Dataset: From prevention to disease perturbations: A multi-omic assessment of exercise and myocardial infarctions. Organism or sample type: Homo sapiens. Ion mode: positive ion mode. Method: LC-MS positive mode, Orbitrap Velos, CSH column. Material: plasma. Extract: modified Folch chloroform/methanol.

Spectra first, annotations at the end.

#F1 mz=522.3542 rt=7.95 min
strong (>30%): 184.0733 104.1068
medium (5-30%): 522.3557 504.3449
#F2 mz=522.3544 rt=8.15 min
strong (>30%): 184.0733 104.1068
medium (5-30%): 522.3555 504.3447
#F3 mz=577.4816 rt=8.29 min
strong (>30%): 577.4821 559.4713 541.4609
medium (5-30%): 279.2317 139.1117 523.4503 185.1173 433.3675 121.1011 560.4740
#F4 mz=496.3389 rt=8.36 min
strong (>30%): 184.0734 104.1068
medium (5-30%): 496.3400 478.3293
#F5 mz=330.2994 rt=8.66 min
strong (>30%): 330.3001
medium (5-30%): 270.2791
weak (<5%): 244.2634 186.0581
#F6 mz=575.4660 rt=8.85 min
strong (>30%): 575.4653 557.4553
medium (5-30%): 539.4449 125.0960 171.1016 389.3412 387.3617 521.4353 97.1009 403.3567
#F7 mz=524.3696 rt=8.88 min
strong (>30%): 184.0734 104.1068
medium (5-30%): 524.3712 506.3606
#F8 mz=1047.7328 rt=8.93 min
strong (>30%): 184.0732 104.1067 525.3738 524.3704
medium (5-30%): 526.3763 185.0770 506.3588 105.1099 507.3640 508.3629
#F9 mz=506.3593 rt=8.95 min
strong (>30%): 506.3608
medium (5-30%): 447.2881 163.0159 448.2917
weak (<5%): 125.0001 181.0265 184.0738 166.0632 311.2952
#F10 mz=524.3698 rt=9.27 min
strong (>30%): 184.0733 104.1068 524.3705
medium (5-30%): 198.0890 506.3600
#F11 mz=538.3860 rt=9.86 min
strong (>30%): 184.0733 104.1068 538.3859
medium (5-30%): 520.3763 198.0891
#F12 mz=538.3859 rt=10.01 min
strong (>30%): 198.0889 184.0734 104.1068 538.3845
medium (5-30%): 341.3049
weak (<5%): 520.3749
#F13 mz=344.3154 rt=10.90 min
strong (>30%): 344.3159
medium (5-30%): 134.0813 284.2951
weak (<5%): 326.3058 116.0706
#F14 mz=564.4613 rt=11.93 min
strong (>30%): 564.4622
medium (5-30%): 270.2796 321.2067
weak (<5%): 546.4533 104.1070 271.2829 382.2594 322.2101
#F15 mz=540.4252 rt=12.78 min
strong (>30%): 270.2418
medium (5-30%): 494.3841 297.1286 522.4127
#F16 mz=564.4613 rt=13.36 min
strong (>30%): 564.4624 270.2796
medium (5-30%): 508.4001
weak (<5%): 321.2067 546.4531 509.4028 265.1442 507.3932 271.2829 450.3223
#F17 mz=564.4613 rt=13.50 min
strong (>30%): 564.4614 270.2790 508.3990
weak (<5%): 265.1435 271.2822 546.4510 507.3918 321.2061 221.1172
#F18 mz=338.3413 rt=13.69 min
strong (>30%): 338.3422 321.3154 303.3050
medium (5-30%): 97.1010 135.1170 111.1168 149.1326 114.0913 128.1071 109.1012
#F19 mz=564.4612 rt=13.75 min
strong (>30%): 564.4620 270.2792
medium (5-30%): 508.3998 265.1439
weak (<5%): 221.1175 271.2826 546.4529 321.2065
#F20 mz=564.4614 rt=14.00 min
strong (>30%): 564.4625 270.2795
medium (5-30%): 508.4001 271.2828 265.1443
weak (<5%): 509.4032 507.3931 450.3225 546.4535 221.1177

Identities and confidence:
F1 (522.3542): Level 3: LPC 18:1 | C26H52NO7P | [M+H]+.
Peaks:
- 104.1068 C5H14NO+
- 184.0733 C5H15NO4P+
- 504.3449 C26H51NO6P+
- 522.3557 C26H53NO7P+ (precursor)
F2 (522.3544): lysophosphatidylcholine; LPC 18:1; C26H52NO7P; [M+H]+.
Peaks:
- 104.1068 C5H14NO+
- 184.0733 C5H15NO4P+
- 504.3447 C26H51NO6P+
- 522.3555 C26H53NO7P+ (precursor)
F3 (577.4816): Ion formula C36H65O5+; adduct and structure open.
Peaks:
- 121.1011 C9H13+
- 139.1117 C9H15O+
- 185.1173 C10H17O3+
- 279.2317 C18H31O2+
- 433.3675 C28H49O3+
- 523.4503 C36H59O2+
- 541.4609 C36H61O3+
- 559.4713 C36H63O4+
- 577.4821 C36H65O5+ (precursor)
F4 (496.3389): LPC 16:0, C24H50NO7P, [M+H]+; lysophosphatidylcholine by its class-specific fragments.
Peaks:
- 104.1068 C5H14NO+
- 184.0734 C5H15NO4P+
- 478.3293 C24H49NO6P+
- 496.3400 C24H51NO7P+ (precursor)
F5 (330.2994): Ion formula C19H40NO3+; adduct and structure open.
Peaks:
- 244.2634 C15H34NO+
- 270.2791 C17H36NO+
- 330.3001 C19H40NO3+ (precursor)
Chance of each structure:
- 3-oxo-nonadecanoic acid, CCCCCCCCCCCCCCCCC(=O)CC(=O)O as [M+NH4]+ 11%
- 3-(3-dodecoxypropylamino)butanoic acid, CCCCCCCCCCCCOCCCNC(C)CC(=O)O as [M+H]+ 7%
- not listed 82%
F6 (575.4660): Ion formula C36H63O5+; adduct and structure open.
Peaks:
- 97.1009 C7H13+
- 125.0960 C8H13O+
- 171.1016 C9H15O3+
- 387.3617 C27H47O+
- 389.3412 C26H45O2+
- 403.3567 C27H47O2+
- 521.4353 C36H57O2+
- 539.4449 C36H59O3+
- 557.4553 C36H61O4+
- 575.4653 C36H63O5+ (precursor)
F7 (524.3696): LPC 18:0, C26H54NO7P, [M+H]+; lysophosphatidylcholine by its class-specific fragments.
Peaks:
- 104.1068 C5H14NO+
- 184.0734 C5H15NO4P+
- 506.3606 C26H53NO6P+
- 524.3712 C26H55NO7P+ (precursor)
F8 (1047.7328): Ion formula C52H109N2O14P2+; adduct and structure open. Likely class: Glycerophospholipids.
Peaks:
- 104.1067 C5H14NO+
- 184.0732 C5H15NO4P+
- 506.3588 C26H53NO6P+
- 508.3629 C29H50NO6+
F9 (506.3593): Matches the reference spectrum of LPC O-18:2: C26H52NO6P, ion [M+H]+. Class: ether lysophosphatidylcholine.
Peaks:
- 125.0001 C2H6O4P+
- 163.0159 C5H8O4P+
- 181.0265 C5H10O5P+
- 184.0738 C5H15NO4P+
- 447.2881 C23H44O6P+
- 506.3608 C26H53NO6P+ (precursor)
F10 (524.3698): LPC 18:0, C26H54NO7P, [M+H]+; lysophosphatidylcholine by its class-specific fragments.
Peaks:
- 104.1068 C5H14NO+
- 184.0733 C5H15NO4P+
- 198.0890 C6H17NO4P+
- 506.3600 C26H53NO6P+
- 524.3705 C26H55NO7P+ (precursor)
F11 (538.3860): [M+H]+ of LPC 19:0, C27H56NO7P (rule-based lipid annotation).
Peaks:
- 104.1068 C5H14NO+
- 184.0733 C5H15NO4P+
- 198.0891 C6H17NO4P+
- 520.3763 C27H55NO6P+
- 538.3859 C27H57NO7P+ (precursor)
F12 (538.3859): Lipid: LPC 19:0 (C27H56NO7P, [M+H]+). Branching and the place of the chain on the backbone are not determined.
Peaks:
- 104.1068 C5H14NO+
- 184.0734 C5H15NO4P+
- 198.0889 C6H17NO4P+
- 341.3049 C21H41O3+
- 520.3749 C27H55NO6P+
- 538.3845 C27H57NO7P+ (precursor)
F13 (344.3154): Ion formula C20H42NO3+; adduct and structure open.
Peaks:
- 116.0706 C5H10NO2+
- 134.0813 C5H12NO3+
- 284.2951 C18H38NO+
- 326.3058 C20H40NO2+
- 344.3159 C20H42NO3+ (precursor)
F14 (564.4613): Formula only (level 4): C34H61NO5, [M+H]+.
Peaks:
- 104.1070 C5H14NO+
- 270.2796 C17H36NO+
- 321.2067 C19H29O4+
- 382.2594 C21H36NO5+
- 546.4533 C34H60NO4+
- 564.4622 C34H62NO5+ (precursor)
F15 (540.4252): Ion formula C31H58NO6+; adduct and structure open. Confidence 0.98.
Peaks:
- 270.2418 C16H32NO2+
- 494.3841 C29H52NO5+
- 522.4127 C31H56NO5+
F16 (564.4613): Formula C34H61NO5 ([M+H]+), rings plus double bonds: 5. No structure assigned.
Peaks:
- 265.1442 C15H21O4+
- 270.2796 C17H36NO+
- 321.2067 C19H29O4+
- 450.3223 C26H44NO5+
- 508.4001 C30H54NO5+
- 546.4531 C34H60NO4+
- 564.4624 C34H62NO5+ (precursor)
F17 (564.4613): Formula only (level 4): C34H61NO5, [M+H]+.
Peaks:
- 221.1172 C13H17O3+
- 265.1435 C15H21O4+
- 270.2790 C17H36NO+
- 321.2061 C19H29O4+
- 508.3990 C30H54NO5+
- 546.4510 C34H60NO4+
- 564.4614 C34H62NO5+ (precursor)
F18 (338.3413): [M+H]+ of FA 22:1 amide, C22H43NO; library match, given at the level the spectrum supports. Compound class: fatty acid amide.
Peaks:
- 97.1010 C7H13+
- 109.1012 C8H13+
- 111.1168 C8H15+
- 114.0913 C6H12NO+
- 128.1071 C7H14NO+
- 135.1170 C10H15+
- 149.1326 C11H17+
- 303.3050 C22H39+
- 321.3154 C22H41O+
- 338.3422 C22H44NO+ (precursor)
F19 (564.4612): Best formula C34H61NO5 as [M+H]+; not identified further.
Peaks:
- 221.1175 C13H17O3+
- 265.1439 C15H21O4+
- 270.2792 C17H36NO+
- 321.2065 C19H29O4+
- 508.3998 C30H54NO5+
- 546.4529 C34H60NO4+
- 564.4620 C34H62NO5+ (precursor)
F20 (564.4614): Formula only (level 4): C34H61NO5, [M+H]+.
Peaks:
- 221.1177 C13H17O3+
- 265.1443 C15H21O4+
- 270.2795 C17H36NO+
- 450.3225 C26H44NO5+
- 508.4001 C30H54NO5+
- 546.4535 C34H60NO4+
- 564.4625 C34H62NO5+ (precursor)
